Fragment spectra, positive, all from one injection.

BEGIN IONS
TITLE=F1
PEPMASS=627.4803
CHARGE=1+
217.1276 6
322.2265 13
322.7277 6
325.2346 100 C17H34NaO4+
326.2379 19
359.2100 3
END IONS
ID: Composition C34H68NaO8+; not identified further. Likely class: Glycerolipids. (p = 0.99). It comes off at 433 s.

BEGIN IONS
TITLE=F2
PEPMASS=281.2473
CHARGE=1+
79.0548 17 C6H7+
83.0865 17 C6H11+
91.0528 53
93.0701 48 C7H9+
95.0852 100 C7H11+
97.0640 24 C6H9O+
105.0702 89 C8H9+
107.0865 66 C8H11+
109.1019 77 C8H13+
119.0831 60
121.1017 68 C9H13+
123.1161 31 C9H15+
133.1002 98 C10H13+
135.1161 41 C10H15+
137.0962 26 C9H13O+
147.1163 60 C11H15+
149.1312 40
151.1125 19 C10H15O+
161.1329 42
163.1517 21
175.1458 31
245.2295 26
END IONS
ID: Composition C18H33O2+; not identified further. Likely class: Fatty Acyls. (p = 1.00). It comes off at 485 s.

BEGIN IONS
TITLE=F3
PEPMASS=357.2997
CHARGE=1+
81.0718 18
95.0864 39 C7H11+
107.0864 47 C8H11+
109.1005 49 C8H13+
111.0836 11
111.1167 29 C8H15+
121.1006 100 C9H13+
123.1170 15 C9H15+
133.1009 18 C10H13+
135.1165 79 C10H15+
136.1171 15
137.1312 12
139.1067 12
149.1311 75
163.1463 20
191.1773 15
247.2414 48 C18H31+
248.2466 36
265.2514 68 C18H33O+
337.2037 26
338.2126 11
339.2900 41 C21H39O3+
END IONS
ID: Likely formula C21H40O4 ([M+H]+, ion C21H41O4+). Likely class: Glycerolipids. (p = 0.94). It comes off at 487 s.

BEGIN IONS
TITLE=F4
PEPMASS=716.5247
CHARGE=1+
95.0857 5 C7H11+
111.1177 5 C8H15+
135.1122 4
147.1142 3
239.2370 12 C16H31O+
263.2367 8 C18H31O+
265.2503 5
293.2847 6 C20H37O+
313.2877 4
337.2799 6
338.2751 5
575.5050 100 C37H67O4+
576.5060 39
577.5174 39 C37H69O4+
578.5287 9
621.4323 3
713.5651 4
END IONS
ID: phosphatidylethanolamine; PE 34:2; C39H74NO8P; [M+H]+. Sum composition; the individual chains are not resolved. It comes off at 549 s.

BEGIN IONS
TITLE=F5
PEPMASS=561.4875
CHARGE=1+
95.0860 45 C7H11+
97.1015 25 C7H13+
107.0860 21 C8H11+
109.1004 25 C8H13+
121.1005 35 C9H13+
123.1156 24
133.1013 38 C10H13+
147.1180 53
149.1295 25
151.1116 32 C10H15O+
151.1475 23 C11H19+
161.1335 27
163.1476 37 C12H19+
165.1255 44
175.1479 29 C13H19+
179.1417 27
179.1785 26 C13H23+
189.1621 31
245.2263 100 C18H29+
263.2368 52 C18H31O+
543.4788 33 C36H63O3+
561.4853 63 C36H65O4+ (precursor)
END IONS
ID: Composition C36H65O4+; not identified further. Likely class: Fatty Acyls. (p = 1.00). It comes off at 486 s.

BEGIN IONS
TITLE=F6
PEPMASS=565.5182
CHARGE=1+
97.0656 11 C6H9O+
97.1021 24 C7H13+
109.1046 12
121.1024 33
125.0961 11 C8H13O+
135.1158 41
139.1129 10
149.1319 35 C11H17+
153.1272 16 C10H17O+
163.1474 25 C12H19+
167.1422 9 C11H19O+
177.1623 19
181.1590 12 C12H21O+
185.1493 9
191.1797 18 C14H23+
209.1917 10
247.2412 83 C18H31+
265.2512 100 C18H33O+
266.2599 18
283.2576 10
368.3543 20
529.4974 25 C36H65O2+
END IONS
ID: Composition C36H69O4+; not identified further. Likely class: Fatty Acyls. (p = 1.00). It comes off at 513 s.

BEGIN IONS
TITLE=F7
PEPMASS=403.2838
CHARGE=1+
105.0697 42 C8H9+
107.0854 37 C8H11+
119.0868 39
131.0843 53
133.1005 89 C10H13+
135.0824 38
141.0698 40 C11H9+
143.0848 38 C11H11+
145.1041 60
147.1160 38 C11H15+
157.1013 62 C12H13+
159.1158 63 C12H15+
161.1322 45 C12H17+
171.1160 65 C13H15+
173.1308 54
183.1162 40 C14H15+
187.1482 42 C14H19+
199.1477 79 C15H19+
215.1770 45
269.2260 62 C20H29+
293.2257 100 C22H29+
311.2344 96
END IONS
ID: Composition C25H39O4+; not identified further. (p = 0.96). It comes off at 453 s.

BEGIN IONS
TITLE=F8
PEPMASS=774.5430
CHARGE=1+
79.0643 9
117.0566 8
118.0784 9
121.1026 7
144.0849 8
149.1313 9
177.1273 7 C12H17O+
181.1670 7
184.0717 84
236.1402 8 C10H23NO3P+
332.1254 7 C14H23NO6P+
355.0721 7 C19H16O5P+
385.2725 100
386.2774 16
390.2757 29 C20H41NO4P+
391.2841 9 C24H39O4+
617.5317 9
630.5441 13 C40H72NO4+
631.5687 11
632.5679 12
633.5221 7
772.5704 8
END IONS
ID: Composition C45H77NO7P+; not identified further. Likely class: Glycerophospholipids. (p = 0.99). It comes off at 540 s.

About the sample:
Source: Homo sapiens
MS platform: maXis
Run details: method: positive ESI, C18 RP-UPLC, maXis Impact, 5 uL injection; extract: methanol-water (4:1); clinical group: healthy; material: breast milk
Tags: breast milk, GNPS, SEED CMI
